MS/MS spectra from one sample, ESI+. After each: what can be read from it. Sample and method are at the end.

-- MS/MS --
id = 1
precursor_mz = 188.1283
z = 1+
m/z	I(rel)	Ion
55.0547	4	C4H7+
58.0656	4
65.0057	5
67.0545	4	C5H7+
79.0542	18	C6H7+
81.0700	3	C6H9+
82.0652	4	C5H8N+
83.0856	8	C6H11+
97.1011	22	C7H13+ loss of C2H5NO3
107.0857	34	C8H11+ loss of CH7NO3
124.1122	44	C8H14N+ loss of CH2O2 + H2O
125.0963	30	C8H13O+ loss of CH5NO2
135.0805	20	C9H11O+ loss of 2 H2O + NH3
142.1230	20	C8H16NO+ loss of CH2O2
153.0915	18	C9H13O2+ loss of H2O + NH3
170.1177	100	C9H16NO2+ loss of H2O
Interpretation: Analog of Azelaic acid (O=C(O)CCCCCCCC(=O)O); mass difference -0.9840, +HN -O. Formula C9H17NO3, [M+H]+. The formula is firmer than the structure. tR 12.6 min. CE 30.

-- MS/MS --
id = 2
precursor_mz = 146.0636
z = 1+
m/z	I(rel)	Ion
55.0547	27	C4H7+ loss of C2H5NOS
57.9515	5
61.0109	29	C2H5S+ loss of C4H7NO
65.0058	6	CH5OS+ loss of C5H7N
72.0809	100	C4H10N+ loss of C2H2OS
75.0263	6	C3H7S+ loss of C3H5NO
82.0654	34	C5H8N+ loss of CH4OS
87.0264	22	C4H7S+ loss of C2H5NO
96.0185	4
98.0603	21	C5H8NO+ loss of CH4S
101.0422	32	C5H9S+ loss of CH3NO
112.1123	20
112.8592	4
121.9370	4
129.1385	10
146.0635	51	C6H12NOS+ precursor
Interpretation: The ion is C6H12NOS+. Estimated probability 1.00. tR 12.6 min. CE 30.

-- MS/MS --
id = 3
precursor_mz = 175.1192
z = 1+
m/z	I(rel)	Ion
60.0559	56
70.0653	65	C4H8N+
72.0807	5	C4H10N+
112.0868	4	C5H10N3+ loss of CH5NO2
116.0707	45	C5H10NO2+ from *CCCC(N)C(=O)O
130.0864	3
130.0975	22	C5H12N3O+ loss of CH3NO
157.1084	4	C6H13N4O+ loss of H2O
158.0924	22	C6H12N3O2+ loss of NH3
175.1191	100	C6H15N4O2+ precursor
Interpretation: Level 2: Arginine | C6H14N4O2 | [M+H]+ | NC(N)=NCCCC(N)C(=O)O. Compound class: Organic acids and derivatives > Carboxylic acids and derivatives. tR 12.6 min. CE 30.

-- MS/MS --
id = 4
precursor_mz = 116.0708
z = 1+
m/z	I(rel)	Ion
70.0653	100	C4H8N+ loss of CH2O2
116.0707	28	C5H10NO2+ precursor
Interpretation: The ion is C5H10NO2+. Likely class: Carboxylic acids and derivatives. May be an in-source fragment. Estimated probability 1.00. tR 12.6 min. CE 30.

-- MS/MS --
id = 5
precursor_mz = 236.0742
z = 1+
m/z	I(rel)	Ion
56.9431	5
79.9686	5
141.0006	21	C6H5O2S+ loss of C6H9N
219.0479	100	C12H11O2S+ loss of NH3
Interpretation: The ion is C12H14NO2S+. Estimated probability 0.92. tR 12.6 min. CE 30.

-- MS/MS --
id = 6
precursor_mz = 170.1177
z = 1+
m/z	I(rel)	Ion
55.0545	36	C4H7+
57.0702	11	C4H9+
67.0544	26	C5H7+
69.0338	11	C4H5O+
69.0704	4
72.0447	4
79.0543	28	C6H7+ loss of C3H9NO2
81.0699	7	C6H9+ loss of C3H7NO2
83.0856	63	C6H11+ loss of C3H5NO2
86.0601	11	C4H8NO+ loss of C5H8O
92.0501	4	C6H6N+ loss of C3H10O2
93.0702	22	C7H9+ loss of C2H7NO2
97.1013	100	C7H13+ loss of C2H3NO2
100.0756	5	C5H10NO+ loss of C4H6O
100.1120	6	C6H14N+ loss of C3H2O2
107.0856	80	C8H11+ loss of CH5NO2
109.1016	6	C8H13+ loss of CH3NO2
124.1124	41	C8H14N+ loss of CH2O2
125.0963	98	C8H13O+ loss of CH3NO
135.0804	36	C9H11O+ loss of H2O + NH3
141.0015	3
142.1228	48	C8H16NO+ loss of CO
152.0708	5
152.1069	5	C9H14NO+ loss of H2O
153.0910	19	C9H13O2+ loss of NH3
170.1177	87	C9H16NO2+ precursor
Interpretation: The ion is C9H16NO2+. Estimated probability 1.00. tR 12.6 min. CE 30.

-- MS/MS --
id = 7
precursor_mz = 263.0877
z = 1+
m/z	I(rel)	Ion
56.0499	3
102.0551	6	C4H8NO2+
130.0500	100	C5H8NO3+
164.9302	5
235.0932	3
263.0863	6	C9H15N2O7+ precursor
Interpretation: Likely formula C9H14N2O7 ([M+H]+, ion C9H15N2O7+). Likely class: Carboxylic acids and derivatives. Estimated probability 0.98. tR 12.6 min. CE 30.
Structure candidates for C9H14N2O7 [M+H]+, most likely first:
  O=CN(CCN(CC(=O)O)CC(=O)O)CC(=O)O (in silico), p=21%
  something else, p=79%

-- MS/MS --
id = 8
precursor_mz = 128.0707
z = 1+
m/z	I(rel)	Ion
58.0316	4
60.9075	4
82.0653	60	C5H8N+ loss of CH2O2
100.0756	20	C5H10NO+ loss of CO
110.0601	8	C6H8NO+ loss of H2O
128.0707	100	C6H10NO2+ precursor
Interpretation: Likely formula C6H9NO2 ([M+H]+, ion C6H10NO2+). Estimated probability 0.86. tR 12.6 min. CE 30.
Structure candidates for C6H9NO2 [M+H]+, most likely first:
  N-[(2Z)-2-hydroxypenta-2,4-dienyl]formamide, C=CC=C(O)CNC=O, p=37%
  something else, p=63%

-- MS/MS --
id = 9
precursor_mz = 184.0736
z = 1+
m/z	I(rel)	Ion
60.0811	8	C3H10N+ protonated trimethylamine
86.0965	34	C5H12N+ loss of H3PO4
101.9500	13
119.9608	9
125.0000	19	C2H6O4P+ loss of C3H9N
137.9718	7
139.1232	5
155.9816	2
160.9873	2
178.9986	1
184.0736	100	C5H15NO4P+ precursor
Interpretation: Best structure, with high confidence: Phosphocholine, C[N+](C)(C)CCOP(=O)([O-])O (C5H15NO4P, [M]+). Estimated probability 0.98. tR 12.6 min. CE 30.
Structure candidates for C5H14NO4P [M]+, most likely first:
  Phosphocholine, C[N+](C)(C)CCOP(=O)([O-])O, p=98%
  something else, p=2%

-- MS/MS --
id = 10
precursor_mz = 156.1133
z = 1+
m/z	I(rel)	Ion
83.0855	7	C6H11+ loss of CH3N3O
84.0809	14	C5H10N+ loss of C2H4N2O
95.0601	4
110.0714	61	C5H8N3+ loss of C2H6O
111.0918	100	C6H11N2+ loss of CH3NO
112.0754	6
156.1140	17	C7H14N3O+ precursor
Interpretation: The ion is C7H14N3O+. Estimated probability 0.97. tR 12.6 min. CE 30.

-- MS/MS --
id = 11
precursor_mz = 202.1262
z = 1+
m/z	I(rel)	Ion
56.0497	1
65.0058	8
67.0543	1
72.0808	3
79.0544	5	C6H7+
81.0700	3	C6H9+
82.0652	5	C5H8N+
93.0700	15	C7H9+
95.0855	3	C7H11+
96.0808	5	C6H10N+
114.9560	4
121.1015	8	C9H13+ loss of CH7NOS
132.9667	3
138.1280	38	C9H16N+ loss of CH4OS
178.9598	4
202.1262	100	C10H20NOS+ precursor
Interpretation: [M+H]+ of C10H19NOS. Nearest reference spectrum 9-methanesulfinylnonanenitrile, CS(=O)CCCCCCCCC#N; the fit is partial, so an isomer is as likely. tR 12.6 min. CE 30.

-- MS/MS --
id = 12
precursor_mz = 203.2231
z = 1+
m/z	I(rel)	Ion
72.0809	7	C4H10N+
84.0808	5	C5H10N+
112.1122	66
129.1387	100	C7H17N2+ from *CCCCNCCCN
203.2236	25	C10H27N4+ precursor
Interpretation: C10H26N4, seen as [M+H]+. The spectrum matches Spermine, NCCCNCCCCNCCCN (MSI level 2). tR 12.7 min. CE 30.

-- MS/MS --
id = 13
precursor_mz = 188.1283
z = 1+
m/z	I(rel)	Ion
65.0059	10
67.0544	3	C5H7+
79.0543	14	C6H7+
82.0657	3	C5H8N+
83.0856	11	C6H11+
97.1014	17	C7H13+ loss of C2H5NO3
107.0856	28	C8H11+ loss of CH7NO3
124.1123	47	C8H14N+ loss of CH2O2 + H2O
125.0964	28	C8H13O+ loss of CH5NO2
135.0806	20	C9H11O+ loss of 2 H2O + NH3
142.1231	19	C8H16NO+ loss of CH2O2
152.1069	3	C9H14NO+ loss of 2 H2O
153.0910	14	C9H13O2+ loss of H2O + NH3
170.1177	100	C9H16NO2+ loss of H2O
Interpretation: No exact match. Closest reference: Azelaic acid, O=C(O)CCCCCCCC(=O)O ([M+H]+ 189.1121), shifted by -0.9840 (+HN -O). Formula C9H17NO3, [M+H]+. The link is tentative. tR 12.7 min. CE 30.

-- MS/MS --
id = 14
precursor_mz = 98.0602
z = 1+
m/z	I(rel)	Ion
55.0546	17	C4H7+ loss of HNCO
56.9425	3
65.0965	3
70.0654	27	C4H8N+ loss of CO
72.9373	4
81.0336	5	C5H5O+ loss of NH3
98.0601	100	C5H8NO+ precursor
Interpretation: The ion is C5H8NO+. Estimated probability 1.00. tR 12.7 min. CE 30.

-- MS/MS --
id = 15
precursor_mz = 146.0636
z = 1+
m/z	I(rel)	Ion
55.0546	42	C4H7+ loss of C2H5NOS
61.0109	43	C2H5S+ loss of C4H7NO
65.0060	8	CH5OS+ loss of C5H7N
72.0809	100	C4H10N+ loss of C2H2OS
81.0339	6	C5H5O+ loss of CH7NS
82.0653	23	C5H8N+ loss of CH4OS
87.0266	32	C4H7S+ loss of C2H5NO
98.0601	30	C5H8NO+ loss of CH4S
101.0422	35	C5H9S+ loss of CH3NO
112.1125	28
146.0634	54	C6H12NOS+ precursor
Interpretation: The ion is C6H12NOS+. Likely class: Sulfoxides. Estimated probability 1.00. tR 12.7 min. CE 30.

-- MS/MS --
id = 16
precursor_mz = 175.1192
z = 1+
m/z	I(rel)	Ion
60.0559	56
70.0653	55	C4H8N+
72.0809	4	C4H10N+
84.0807	3
112.0867	4	C5H10N3+ loss of CH5NO2
116.0707	53	C5H10NO2+ from *CCCC(N)C(=O)O
130.0865	3
130.0974	15	C5H12N3O+ loss of CH3NO
157.1082	4	C6H13N4O+ loss of H2O
158.0925	18	C6H12N3O2+ loss of NH3
175.1192	100	C6H15N4O2+ precursor
Interpretation: [M+H]+, C6H14N4O2, NC(N)=NCCCC(N)C(=O)O, Arginine [level 2]. Compound class: Organic acids and derivatives > Carboxylic acids and derivatives. tR 12.7 min. CE 30.

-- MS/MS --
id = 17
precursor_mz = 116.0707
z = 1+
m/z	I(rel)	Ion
70.0653	100	C4H8N+ loss of CH2O2
116.0707	24	C5H10NO2+ precursor
Interpretation: The ion is C5H10NO2+. Likely class: Carboxylic acids and derivatives. May be an in-source fragment. Estimated probability 1.00. tR 12.7 min. CE 30.

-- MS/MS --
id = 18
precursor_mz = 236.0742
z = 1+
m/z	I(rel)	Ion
95.0492	5	C6H7O+
127.9750	5
141.0003	27	C6H5O2S+ from *S(=O)(=O)c1ccccc1
202.1755	4
218.9066	10
219.0480	100	C12H11O2S+ loss of NH3
Interpretation: Best structure, with high confidence: Diphenylsulfone, O=S(=O)(c1ccccc1)c1ccccc1 (C12H10O2S, [M+NH4]+). Likely class: Benzene and substituted derivatives. Estimated probability 0.95. tR 12.7 min. CE 30.
Structure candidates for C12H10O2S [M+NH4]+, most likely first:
  Diphenylsulfone, O=S(=O)(c1ccccc1)c1ccccc1, p=95%
  something else, p=5%

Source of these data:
Organism or sample type: Arabidopsis thaliana
MS platform: Thermo Q Exactive HF hybrid Orbitrap
Method: HILIC amide, positive mode
Material: plant tissue
Dataset: Arabidopsis Nit1 knockout metabolomics
